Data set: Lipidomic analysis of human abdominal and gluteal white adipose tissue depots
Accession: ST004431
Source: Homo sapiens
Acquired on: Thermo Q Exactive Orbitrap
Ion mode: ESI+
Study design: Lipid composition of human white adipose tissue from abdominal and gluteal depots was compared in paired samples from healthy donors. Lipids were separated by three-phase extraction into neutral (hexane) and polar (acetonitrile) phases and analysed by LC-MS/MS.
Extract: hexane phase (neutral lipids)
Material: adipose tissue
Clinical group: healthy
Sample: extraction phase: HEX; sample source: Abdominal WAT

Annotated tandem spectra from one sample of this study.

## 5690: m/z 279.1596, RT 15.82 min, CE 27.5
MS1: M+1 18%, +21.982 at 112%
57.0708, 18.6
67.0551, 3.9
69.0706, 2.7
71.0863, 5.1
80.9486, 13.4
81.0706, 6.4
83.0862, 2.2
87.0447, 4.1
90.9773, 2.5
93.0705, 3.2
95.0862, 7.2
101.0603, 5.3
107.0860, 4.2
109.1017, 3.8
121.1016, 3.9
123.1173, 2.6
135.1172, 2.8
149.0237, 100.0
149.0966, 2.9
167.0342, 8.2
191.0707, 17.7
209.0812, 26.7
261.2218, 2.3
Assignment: Ion C16H23O4+, likely [M+H]+ of C16H22O4; structure open. Likely class: Benzene and substituted derivatives.
Ranked candidates for C16H22O4 [M+H]+: 2-O-pentan-2-yl 1-O-propyl benzene-1,2-dicarboxylate, CCCOC(=O)c1ccccc1C(=O)OC(C)CCC (0.06) | Dibutyl phthalate, CCCCOC(=O)c1ccccc1C(=O)OCCCC (0.04) | Diisobutyl phthalate, CC(C)COC(=O)c1ccccc1C(=O)OCC(C)C (0.03) | other (0.87)
Fragment ions: 57.0708 C4H9+ | 71.0863 C5H11+ | 81.0706 C6H9+ | 87.0447 C4H7O2+ | 95.0862 C7H11+ | 101.0603 C5H9O2+ | 107.0860 C8H11+ | 149.0237 C8H5O3+ | 167.0342 C8H7O4+ | 191.0707 C11H11O3+ | 209.0812 C11H13O4+

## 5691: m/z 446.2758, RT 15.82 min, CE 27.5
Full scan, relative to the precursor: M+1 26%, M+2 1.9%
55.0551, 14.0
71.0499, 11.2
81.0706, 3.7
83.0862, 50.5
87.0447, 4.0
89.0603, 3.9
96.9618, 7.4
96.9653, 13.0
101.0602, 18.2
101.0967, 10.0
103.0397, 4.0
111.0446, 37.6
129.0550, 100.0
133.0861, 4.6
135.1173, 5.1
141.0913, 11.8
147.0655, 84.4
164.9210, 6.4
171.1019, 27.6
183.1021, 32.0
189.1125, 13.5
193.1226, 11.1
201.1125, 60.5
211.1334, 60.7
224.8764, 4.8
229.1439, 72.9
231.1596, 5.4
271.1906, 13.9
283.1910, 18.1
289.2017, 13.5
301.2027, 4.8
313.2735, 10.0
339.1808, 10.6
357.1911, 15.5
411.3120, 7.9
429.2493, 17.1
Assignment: Ion C22H40NO8+, likely [M+NH4]+ of C22H36O8; structure open.
Ranked candidates for C22H36O8 [M+NH4]+: O=C1CCCCC(=O)OCCCCOC(=O)CCCCC(=O)OCCCCCCO1 (in silico) (0.09) | CC1(C)COC(=O)CCCCC(=O)OCC(C)(C)COC(=O)CCCCC(=O)OC1 (0.04) | O=C1CCCCCCC(=O)OCCCCOC(=O)CCCCC(=O)OCCCCO1 (in silico) (0.03) | other (0.84)
Fragment ions: 55.0551 C4H7+ | 71.0499 C4H7O+ | 83.0862 C6H11+ | 87.0447 C4H7O2+ | 101.0602 C5H9O2+ | 101.0967 C6H13O+ | 111.0446 C6H7O2+ | 129.0550 C6H9O3+ | 133.0861 C6H13O3+ | 141.0913 C8H13O2+ | 147.0655 C6H11O4+ | 171.1019 C9H15O3+ | 183.1021 C10H15O3+ | 189.1125 C9H17O4+ | 193.1226 C12H17O2+ | 201.1125 C10H17O4+ | 211.1334 C12H19O3+ | 229.1439 C12H21O4+ | 231.1596 C12H23O4+ | 283.1910 C16H27O4+ | 289.2017 C15H29O5+ | 301.2027 C16H29O5+ | 429.2493 C22H37O8+

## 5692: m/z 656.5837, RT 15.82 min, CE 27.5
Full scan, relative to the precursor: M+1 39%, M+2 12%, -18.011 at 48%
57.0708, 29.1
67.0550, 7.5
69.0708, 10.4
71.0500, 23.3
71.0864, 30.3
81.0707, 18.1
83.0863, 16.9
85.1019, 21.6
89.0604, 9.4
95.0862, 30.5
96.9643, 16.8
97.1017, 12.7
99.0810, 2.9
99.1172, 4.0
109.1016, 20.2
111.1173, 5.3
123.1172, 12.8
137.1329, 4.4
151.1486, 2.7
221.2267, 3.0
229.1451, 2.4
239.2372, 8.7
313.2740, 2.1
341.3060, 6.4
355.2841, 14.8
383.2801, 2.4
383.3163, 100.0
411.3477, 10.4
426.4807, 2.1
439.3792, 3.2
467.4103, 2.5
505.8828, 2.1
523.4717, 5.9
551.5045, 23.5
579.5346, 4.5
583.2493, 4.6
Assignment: Level 3: TG 36:0 | C39H74O6 | [M+NH4]+.
Fragment ions: 57.0708 C4H9+ | 67.0550 C5H7+ | 69.0708 C5H9+ | 71.0500 C4H7O+ | 71.0864 C5H11+ | 81.0707 C6H9+ | 83.0863 C6H11+ | 85.1019 C6H13+ | 95.0862 C7H11+ | 97.1017 C7H13+ | 109.1016 C8H13+ | 111.1173 C8H15+ | 239.2372 C16H31O+ | 341.3060 C21H41O3+ | 383.3163 C23H43O4+ | 411.3477 C25H47O4+ | 551.5045 C35H67O4+

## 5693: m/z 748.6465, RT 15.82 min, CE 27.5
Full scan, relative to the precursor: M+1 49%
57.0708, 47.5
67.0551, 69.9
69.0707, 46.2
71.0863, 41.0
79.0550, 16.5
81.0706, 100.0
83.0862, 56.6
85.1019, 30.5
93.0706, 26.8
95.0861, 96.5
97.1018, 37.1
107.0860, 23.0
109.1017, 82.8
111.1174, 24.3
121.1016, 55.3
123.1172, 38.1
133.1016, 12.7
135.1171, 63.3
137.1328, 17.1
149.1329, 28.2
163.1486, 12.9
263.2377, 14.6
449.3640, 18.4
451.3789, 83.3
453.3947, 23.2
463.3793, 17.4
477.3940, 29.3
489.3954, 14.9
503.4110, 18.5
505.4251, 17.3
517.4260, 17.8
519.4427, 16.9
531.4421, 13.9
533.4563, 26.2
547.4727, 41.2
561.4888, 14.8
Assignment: Lipid: TG 43:3 (C46H82O6, [M+NH4]+).
Fragment ions: 57.0708 C4H9+ | 67.0551 C5H7+ | 69.0707 C5H9+ | 71.0863 C5H11+ | 79.0550 C6H7+ | 81.0706 C6H9+ | 83.0862 C6H11+ | 85.1019 C6H13+ | 93.0706 C7H9+ | 95.0861 C7H11+ | 97.1018 C7H13+ | 107.0860 C8H11+ | 109.1017 C8H13+ | 111.1174 C8H15+ | 133.1016 C10H13+ | 163.1486 C12H19+ | 263.2377 C18H31O+ | 449.3640 C28H49O4+ | 451.3789 C28H51O4+ | 453.3947 C28H53O4+ | 463.3793 C29H51O4+ | 489.3954 C31H53O4+ | 503.4110 C32H55O4+ | 517.4260 C33H57O4+ | 519.4427 C33H59O4+ | 531.4421 C34H59O4+ | 561.4888 C36H65O4+

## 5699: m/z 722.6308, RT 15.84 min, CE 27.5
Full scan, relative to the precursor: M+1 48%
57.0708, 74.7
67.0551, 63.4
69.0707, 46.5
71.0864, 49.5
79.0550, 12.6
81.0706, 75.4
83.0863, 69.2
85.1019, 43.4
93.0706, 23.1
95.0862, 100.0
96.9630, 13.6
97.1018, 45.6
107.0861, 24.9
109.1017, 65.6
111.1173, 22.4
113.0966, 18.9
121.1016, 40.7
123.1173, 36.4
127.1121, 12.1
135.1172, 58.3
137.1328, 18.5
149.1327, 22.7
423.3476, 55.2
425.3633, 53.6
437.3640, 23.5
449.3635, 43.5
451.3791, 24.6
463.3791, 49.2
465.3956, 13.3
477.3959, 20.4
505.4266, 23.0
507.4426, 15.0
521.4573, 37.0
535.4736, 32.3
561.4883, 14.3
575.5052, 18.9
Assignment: [M+NH4]+ of TG 41:2, C44H80O6 (rule-based lipid annotation).
Fragment ions: 57.0708 C4H9+ | 67.0551 C5H7+ | 69.0707 C5H9+ | 71.0864 C5H11+ | 79.0550 C6H7+ | 81.0706 C6H9+ | 83.0863 C6H11+ | 85.1019 C6H13+ | 93.0706 C7H9+ | 95.0862 C7H11+ | 97.1018 C7H13+ | 107.0861 C8H11+ | 109.1017 C8H13+ | 111.1173 C8H15+ | 113.0966 C7H13O+ | 127.1121 C8H15O+ | 423.3476 C26H47O4+ | 425.3633 C26H49O4+ | 437.3640 C27H49O4+ | 449.3635 C28H49O4+ | 451.3791 C28H51O4+ | 463.3791 C29H51O4+ | 465.3956 C29H53O4+ | 477.3959 C30H53O4+ | 505.4266 C32H57O4+ | 507.4426 C32H59O4+ | 521.4573 C33H61O4+ | 535.4736 C34H63O4+ | 575.5052 C37H67O4+

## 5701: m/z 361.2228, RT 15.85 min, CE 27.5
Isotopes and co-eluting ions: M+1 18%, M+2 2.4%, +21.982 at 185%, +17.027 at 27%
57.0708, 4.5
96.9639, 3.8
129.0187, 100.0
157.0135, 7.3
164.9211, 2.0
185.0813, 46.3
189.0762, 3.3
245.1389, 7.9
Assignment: [M+H]+ of Tributyl citrate (C18H32O7); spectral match. CCCCOC(=O)CC(O)(CC(=O)OCCCC)C(=O)OCCCC A positional isomer or stereoisomer could give the same spectrum.
Fragment ions: 57.0708 C4H9+ (piece *CCCC) | 129.0187 C5H5O4+ | 157.0135 C6H5O5+ | 185.0813 C9H13O4+

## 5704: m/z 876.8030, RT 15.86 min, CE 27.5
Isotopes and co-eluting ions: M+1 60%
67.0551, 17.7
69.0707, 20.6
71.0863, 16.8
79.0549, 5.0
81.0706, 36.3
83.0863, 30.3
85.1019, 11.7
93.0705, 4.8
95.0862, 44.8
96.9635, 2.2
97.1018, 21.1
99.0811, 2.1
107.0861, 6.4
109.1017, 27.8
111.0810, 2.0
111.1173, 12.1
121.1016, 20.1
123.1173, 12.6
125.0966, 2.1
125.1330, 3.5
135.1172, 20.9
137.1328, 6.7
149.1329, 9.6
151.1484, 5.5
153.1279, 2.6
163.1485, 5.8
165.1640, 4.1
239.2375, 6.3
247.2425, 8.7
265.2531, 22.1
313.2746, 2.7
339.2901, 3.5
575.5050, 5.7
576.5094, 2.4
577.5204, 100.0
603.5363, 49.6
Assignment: Lipid: TG 52:2 (C55H102O6, [M+NH4]+).
Fragment ions: 67.0551 C5H7+ | 69.0707 C5H9+ | 71.0863 C5H11+ | 79.0549 C6H7+ | 81.0706 C6H9+ | 83.0863 C6H11+ | 85.1019 C6H13+ | 93.0705 C7H9+ | 95.0862 C7H11+ | 97.1018 C7H13+ | 107.0861 C8H11+ | 109.1017 C8H13+ | 111.1173 C8H15+ | 151.1484 C11H19+ | 163.1485 C12H19+ | 165.1640 C12H21+ | 239.2375 C16H31O+ | 247.2425 C18H31+ | 265.2531 C18H33O+ | 575.5050 C37H67O4+ | 577.5204 C37H69O4+ | 603.5363 C39H71O4+

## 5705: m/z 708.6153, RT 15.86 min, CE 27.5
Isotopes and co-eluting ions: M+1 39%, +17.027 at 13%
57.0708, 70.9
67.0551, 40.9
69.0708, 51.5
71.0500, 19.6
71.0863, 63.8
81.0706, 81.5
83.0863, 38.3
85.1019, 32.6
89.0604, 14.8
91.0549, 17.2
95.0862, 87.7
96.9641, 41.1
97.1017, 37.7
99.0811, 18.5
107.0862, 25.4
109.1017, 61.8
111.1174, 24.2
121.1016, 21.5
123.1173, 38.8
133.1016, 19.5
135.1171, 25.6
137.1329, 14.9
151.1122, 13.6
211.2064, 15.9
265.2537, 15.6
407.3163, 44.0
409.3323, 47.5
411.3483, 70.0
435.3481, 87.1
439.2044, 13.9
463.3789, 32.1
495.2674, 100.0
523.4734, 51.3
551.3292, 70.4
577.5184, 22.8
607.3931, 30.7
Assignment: Level 3: TG 40:2 | C43H78O6 | [M+NH4]+. Sum composition; the individual chains are not resolved.
Fragment ions: 57.0708 C4H9+ | 67.0551 C5H7+ | 69.0708 C5H9+ | 71.0500 C4H7O+ | 71.0863 C5H11+ | 81.0706 C6H9+ | 83.0863 C6H11+ | 85.1019 C6H13+ | 91.0549 C7H7+ | 95.0862 C7H11+ | 97.1017 C7H13+ | 99.0811 C6H11O+ | 107.0862 C8H11+ | 109.1017 C8H13+ | 111.1174 C8H15+ | 133.1016 C10H13+ | 151.1122 C10H15O+ | 211.2064 C14H27O+ | 265.2537 C18H33O+ | 407.3163 C25H43O4+ | 409.3323 C25H45O4+ | 411.3483 C25H47O4+ | 435.3481 C27H47O4+ | 463.3789 C29H51O4+ | 523.4734 C33H63O4+

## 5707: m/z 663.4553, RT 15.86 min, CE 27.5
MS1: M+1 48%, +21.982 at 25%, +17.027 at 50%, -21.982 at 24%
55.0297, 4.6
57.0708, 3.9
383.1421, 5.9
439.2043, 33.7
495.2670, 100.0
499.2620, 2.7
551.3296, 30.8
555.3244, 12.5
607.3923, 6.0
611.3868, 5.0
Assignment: Neutral formula C42H63O4P ([M+H]+); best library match Tris(2,4-di-tert-butylphenyl)phosphate, SMILES CC(C)(C)c1ccc(OP(=O)(Oc2ccc(C(C)(C)C)cc2C(C)(C)C)Oc2ccc(C(C)(C)C)cc2C(C)(C)C)c(C(C)(C)C)c1.
Fragment ions: 383.1421 C22H24O4P+ | 439.2043 C26H32O4P+ | 495.2670 C30H40O4P+ | 551.3296 C34H48O4P+ | 607.3923 C38H56O4P+

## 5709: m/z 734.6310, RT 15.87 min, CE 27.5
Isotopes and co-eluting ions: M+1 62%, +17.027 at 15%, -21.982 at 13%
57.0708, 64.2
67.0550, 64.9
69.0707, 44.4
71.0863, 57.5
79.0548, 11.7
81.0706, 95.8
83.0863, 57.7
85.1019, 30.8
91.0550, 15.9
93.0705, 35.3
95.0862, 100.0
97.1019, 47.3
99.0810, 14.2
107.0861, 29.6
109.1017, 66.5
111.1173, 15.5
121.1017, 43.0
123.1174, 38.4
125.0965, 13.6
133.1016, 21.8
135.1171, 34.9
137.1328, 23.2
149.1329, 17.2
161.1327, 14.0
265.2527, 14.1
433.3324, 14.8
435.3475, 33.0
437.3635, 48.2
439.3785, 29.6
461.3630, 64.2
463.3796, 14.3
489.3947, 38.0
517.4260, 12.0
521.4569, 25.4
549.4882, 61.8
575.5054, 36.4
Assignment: Lipid: TG 42:3 (C45H80O6, [M+NH4]+).
Fragment ions: 57.0708 C4H9+ | 67.0550 C5H7+ | 69.0707 C5H9+ | 71.0863 C5H11+ | 79.0548 C6H7+ | 81.0706 C6H9+ | 83.0863 C6H11+ | 85.1019 C6H13+ | 91.0550 C7H7+ | 93.0705 C7H9+ | 95.0862 C7H11+ | 97.1019 C7H13+ | 99.0810 C6H11O+ | 107.0861 C8H11+ | 109.1017 C8H13+ | 111.1173 C8H15+ | 125.0965 C8H13O+ | 133.1016 C10H13+ | 161.1327 C12H17+ | 433.3324 C27H45O4+ | 435.3475 C27H47O4+ | 437.3635 C27H49O4+ | 463.3796 C29H51O4+ | 489.3947 C31H53O4+ | 517.4260 C33H57O4+ | 575.5054 C37H67O4+

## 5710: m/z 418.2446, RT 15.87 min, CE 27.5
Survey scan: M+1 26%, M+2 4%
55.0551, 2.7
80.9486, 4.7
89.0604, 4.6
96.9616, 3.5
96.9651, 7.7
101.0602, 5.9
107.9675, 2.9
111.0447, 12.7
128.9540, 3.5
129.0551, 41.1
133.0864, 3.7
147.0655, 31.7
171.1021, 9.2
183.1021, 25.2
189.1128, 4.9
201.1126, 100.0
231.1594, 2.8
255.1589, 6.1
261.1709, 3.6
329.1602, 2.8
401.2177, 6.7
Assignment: Ion formula C20H36NO8+; adduct and structure open.
Fragment ions: 89.0604 C4H9O2+ | 101.0602 C5H9O2+ | 111.0447 C6H7O2+ | 129.0551 C6H9O3+ | 147.0655 C6H11O4+ | 171.1021 C9H15O3+ | 183.1021 C10H15O3+ | 189.1128 C9H17O4+ | 201.1126 C10H17O4+ | 401.2177 C20H33O8+

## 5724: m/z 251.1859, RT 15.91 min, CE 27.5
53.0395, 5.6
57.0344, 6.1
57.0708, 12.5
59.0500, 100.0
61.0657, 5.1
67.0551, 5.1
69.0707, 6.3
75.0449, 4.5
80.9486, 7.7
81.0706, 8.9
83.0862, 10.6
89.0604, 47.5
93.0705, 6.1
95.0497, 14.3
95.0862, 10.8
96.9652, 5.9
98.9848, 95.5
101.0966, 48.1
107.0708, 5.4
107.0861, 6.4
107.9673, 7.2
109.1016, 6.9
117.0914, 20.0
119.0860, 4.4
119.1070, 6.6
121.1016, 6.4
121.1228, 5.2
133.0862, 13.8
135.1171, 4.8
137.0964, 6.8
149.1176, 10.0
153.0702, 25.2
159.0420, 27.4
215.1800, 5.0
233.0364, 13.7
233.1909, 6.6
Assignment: Ion C12H27O5+, likely [M+H]+ of C12H26O5; structure open.
Fragment ions: 53.0395 C4H5+ | 57.0344 C3H5O+ | 57.0708 C4H9+ | 59.0500 C3H7O+ | 61.0657 C3H9O+ | 67.0551 C5H7+ | 69.0707 C5H9+ | 75.0449 C3H7O2+ | 81.0706 C6H9+ | 83.0862 C6H11+ | 89.0604 C4H9O2+ | 93.0705 C7H9+ | 95.0497 C6H7O+ | 95.0862 C7H11+ | 101.0966 C6H13O+ | 107.0708 C4H11O3+ | 107.0861 C8H11+ | 109.1016 C8H13+ | 117.0914 C6H13O2+ | 119.0860 C9H11+ | 119.1070 C6H15O2+ | 133.0862 C6H13O3+ | 137.0964 C9H13O+

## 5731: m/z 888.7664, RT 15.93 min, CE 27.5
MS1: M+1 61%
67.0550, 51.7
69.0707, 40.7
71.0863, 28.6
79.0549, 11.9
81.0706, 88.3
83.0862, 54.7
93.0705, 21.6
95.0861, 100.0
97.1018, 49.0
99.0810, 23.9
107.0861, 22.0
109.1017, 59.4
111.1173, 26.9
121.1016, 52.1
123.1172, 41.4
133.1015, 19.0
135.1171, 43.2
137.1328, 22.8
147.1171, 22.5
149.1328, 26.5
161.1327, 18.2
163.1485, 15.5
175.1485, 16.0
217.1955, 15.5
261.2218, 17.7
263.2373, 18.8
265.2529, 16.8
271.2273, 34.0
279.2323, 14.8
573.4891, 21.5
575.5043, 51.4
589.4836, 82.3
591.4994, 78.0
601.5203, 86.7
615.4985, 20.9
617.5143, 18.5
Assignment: Best ion formula, uncertain: C55H102NO7+.
Fragment ions: 67.0550 C5H7+ | 69.0707 C5H9+ | 71.0863 C5H11+ | 79.0549 C6H7+ | 81.0706 C6H9+ | 83.0862 C6H11+ | 93.0705 C7H9+ | 95.0861 C7H11+ | 97.1018 C7H13+ | 99.0810 C6H11O+ | 107.0861 C8H11+ | 109.1017 C8H13+ | 111.1173 C8H15+ | 133.1015 C10H13+ | 147.1171 C11H15+ | 161.1327 C12H17+ | 163.1485 C12H19+ | 175.1485 C13H19+ | 217.1955 C16H25+ | 261.2218 C18H29O+ | 263.2373 C18H31O+ | 265.2529 C18H33O+ | 271.2273 C16H31O3+ | 279.2323 C18H31O2+ | 573.4891 C37H65O4+ | 575.5043 C37H67O4+ | 589.4836 C37H65O5+ | 591.4994 C37H67O5+ | 601.5203 C39H69O4+

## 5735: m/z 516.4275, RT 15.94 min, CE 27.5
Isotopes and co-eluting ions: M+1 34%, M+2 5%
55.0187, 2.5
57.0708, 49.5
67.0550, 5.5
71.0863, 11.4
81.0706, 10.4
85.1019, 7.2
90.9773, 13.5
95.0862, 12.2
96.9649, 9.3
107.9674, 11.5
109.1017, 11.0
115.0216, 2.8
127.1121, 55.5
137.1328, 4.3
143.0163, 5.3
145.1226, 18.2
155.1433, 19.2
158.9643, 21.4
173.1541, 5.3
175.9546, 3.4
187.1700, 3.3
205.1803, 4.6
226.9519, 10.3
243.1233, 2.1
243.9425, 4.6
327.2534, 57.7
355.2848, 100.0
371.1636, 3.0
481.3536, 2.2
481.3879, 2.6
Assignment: Ion C29H58NO6+, likely [M+NH4]+ of C29H54O6; structure open.
Fragment ions: 57.0708 C4H9+ | 67.0550 C5H7+ | 71.0863 C5H11+ | 81.0706 C6H9+ | 85.1019 C6H13+ | 95.0862 C7H11+ | 109.1017 C8H13+ | 127.1121 C8H15O+ | 145.1226 C8H17O2+ | 155.1433 C10H19O+ | 173.1541 C10H21O2+ | 205.1803 C11H25O3+ | 327.2534 C19H35O4+ | 355.2848 C21H39O4+

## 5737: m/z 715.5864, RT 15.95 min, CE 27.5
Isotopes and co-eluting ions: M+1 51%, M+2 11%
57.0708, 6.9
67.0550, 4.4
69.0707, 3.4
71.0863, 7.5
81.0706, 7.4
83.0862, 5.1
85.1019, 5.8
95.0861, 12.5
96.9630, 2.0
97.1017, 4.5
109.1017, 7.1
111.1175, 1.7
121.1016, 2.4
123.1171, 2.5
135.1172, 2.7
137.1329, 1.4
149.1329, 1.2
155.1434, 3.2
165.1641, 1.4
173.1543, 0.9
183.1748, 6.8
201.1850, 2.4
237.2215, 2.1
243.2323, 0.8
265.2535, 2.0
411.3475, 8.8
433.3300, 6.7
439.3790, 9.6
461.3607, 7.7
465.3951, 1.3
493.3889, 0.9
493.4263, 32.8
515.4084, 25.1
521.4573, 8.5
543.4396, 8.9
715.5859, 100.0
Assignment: Ion C43H80NaO6+, likely [M+Na]+ of C43H80O6; structure open.
Fragment ions: 57.0708 C4H9+ | 67.0550 C5H7+ | 69.0707 C5H9+ | 71.0863 C5H11+ | 81.0706 C6H9+ | 83.0862 C6H11+ | 85.1019 C6H13+ | 95.0861 C7H11+ | 97.1017 C7H13+ | 109.1017 C8H13+ | 111.1175 C8H15+ | 155.1434 C10H19O+ | 165.1641 C12H21+ | 183.1748 C12H23O+ | 201.1850 C12H25O2+ | 237.2215 C16H29O+ | 265.2535 C18H33O+ | 433.3300 C25H46NaO4+ | 515.4084 C31H56NaO4+ | 543.4396 C33H60NaO4+ | 715.5859 precursor

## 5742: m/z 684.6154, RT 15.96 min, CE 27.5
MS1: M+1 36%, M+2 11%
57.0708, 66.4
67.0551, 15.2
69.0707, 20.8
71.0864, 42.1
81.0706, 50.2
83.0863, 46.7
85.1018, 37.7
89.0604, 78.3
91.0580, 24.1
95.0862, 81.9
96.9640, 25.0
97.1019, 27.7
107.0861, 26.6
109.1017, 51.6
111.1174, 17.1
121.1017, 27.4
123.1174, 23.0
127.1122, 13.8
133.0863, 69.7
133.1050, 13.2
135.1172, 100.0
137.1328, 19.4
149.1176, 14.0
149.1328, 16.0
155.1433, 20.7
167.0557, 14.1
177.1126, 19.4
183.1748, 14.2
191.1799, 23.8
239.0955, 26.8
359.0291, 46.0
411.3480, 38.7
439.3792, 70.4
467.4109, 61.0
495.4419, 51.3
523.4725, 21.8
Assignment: Ion formula C41H82NO6+; adduct and structure open.
Fragment ions: 57.0708 C4H9+ | 67.0551 C5H7+ | 69.0707 C5H9+ | 71.0864 C5H11+ | 81.0706 C6H9+ | 83.0863 C6H11+ | 85.1018 C6H13+ | 95.0862 C7H11+ | 97.1019 C7H13+ | 107.0861 C8H11+ | 109.1017 C8H13+ | 111.1174 C8H15+ | 127.1122 C8H15O+ | 155.1433 C10H19O+ | 167.0557 C5H11O6+ | 183.1748 C12H23O+ | 191.1799 C14H23+ | 411.3480 C25H47O4+ | 439.3792 C27H51O4+ | 467.4109 C29H55O4+ | 495.4419 C31H59O4+

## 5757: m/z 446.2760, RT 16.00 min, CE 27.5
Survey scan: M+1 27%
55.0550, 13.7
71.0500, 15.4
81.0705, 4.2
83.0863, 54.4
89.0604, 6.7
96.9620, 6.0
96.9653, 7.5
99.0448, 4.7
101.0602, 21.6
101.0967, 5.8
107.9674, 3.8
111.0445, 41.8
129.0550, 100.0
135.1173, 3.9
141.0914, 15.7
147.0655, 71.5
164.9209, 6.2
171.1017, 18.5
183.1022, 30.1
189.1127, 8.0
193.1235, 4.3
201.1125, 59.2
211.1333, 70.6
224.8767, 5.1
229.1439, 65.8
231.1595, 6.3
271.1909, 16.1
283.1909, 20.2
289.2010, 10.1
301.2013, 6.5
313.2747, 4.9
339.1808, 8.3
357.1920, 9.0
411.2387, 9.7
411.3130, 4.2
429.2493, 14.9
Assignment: Ion C22H40NO8+, likely [M+NH4]+ of C22H36O8; structure open.
Ranked candidates for C22H36O8 [M+NH4]+: O=C1CCCCC(=O)OCCCCOC(=O)CCCCC(=O)OCCCCCCO1 (in silico) (0.09) | CC1(C)COC(=O)CCCCC(=O)OCC(C)(C)COC(=O)CCCCC(=O)OC1 (0.04) | O=C1CCCCCCC(=O)OCCCCOC(=O)CCCCC(=O)OCCCCO1 (in silico) (0.03) | other (0.84)
Fragment ions: 55.0550 C4H7+ | 71.0500 C4H7O+ | 81.0705 C6H9+ | 83.0863 C6H11+ | 89.0604 C4H9O2+ | 99.0448 C5H7O2+ | 101.0602 C5H9O2+ | 101.0967 C6H13O+ | 111.0445 C6H7O2+ | 129.0550 C6H9O3+ | 141.0914 C8H13O2+ | 147.0655 C6H11O4+ | 171.1017 C9H15O3+ | 183.1022 C10H15O3+ | 189.1127 C9H17O4+ | 193.1235 C12H17O2+ | 201.1125 C10H17O4+ | 211.1333 C12H19O3+ | 229.1439 C12H21O4+ | 231.1595 C12H23O4+ | 271.1909 C15H27O4+ | 283.1909 C16H27O4+ | 313.2747 C19H37O3+ | 357.1920 C18H29O7+ | 411.2387 C22H35O7+ | 429.2493 C22H37O8+

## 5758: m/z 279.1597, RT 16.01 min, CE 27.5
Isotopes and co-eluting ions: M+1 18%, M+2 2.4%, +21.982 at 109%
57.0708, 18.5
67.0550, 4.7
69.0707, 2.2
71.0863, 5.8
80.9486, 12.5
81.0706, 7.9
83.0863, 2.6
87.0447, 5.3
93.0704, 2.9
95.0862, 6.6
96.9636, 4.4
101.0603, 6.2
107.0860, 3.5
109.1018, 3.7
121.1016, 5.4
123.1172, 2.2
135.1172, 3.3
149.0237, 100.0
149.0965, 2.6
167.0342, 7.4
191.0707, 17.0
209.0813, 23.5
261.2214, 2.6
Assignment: Ion C16H23O4+, likely [M+H]+ of C16H22O4; structure open. Likely class: Benzene and substituted derivatives.
Ranked candidates for C16H22O4 [M+H]+: 2-O-pentan-2-yl 1-O-propyl benzene-1,2-dicarboxylate, CCCOC(=O)c1ccccc1C(=O)OC(C)CCC (0.06) | Dibutyl phthalate, CCCCOC(=O)c1ccccc1C(=O)OCCCC (0.04) | Diisobutyl phthalate, CC(C)COC(=O)c1ccccc1C(=O)OCC(C)C (0.03) | other (0.87)
Fragment ions: 57.0708 C4H9+ | 67.0550 C5H7+ | 71.0863 C5H11+ | 81.0706 C6H9+ | 87.0447 C4H7O2+ | 95.0862 C7H11+ | 101.0603 C5H9O2+ | 149.0237 C8H5O3+ | 167.0342 C8H7O4+ | 191.0707 C11H11O3+ | 209.0813 C11H13O4+
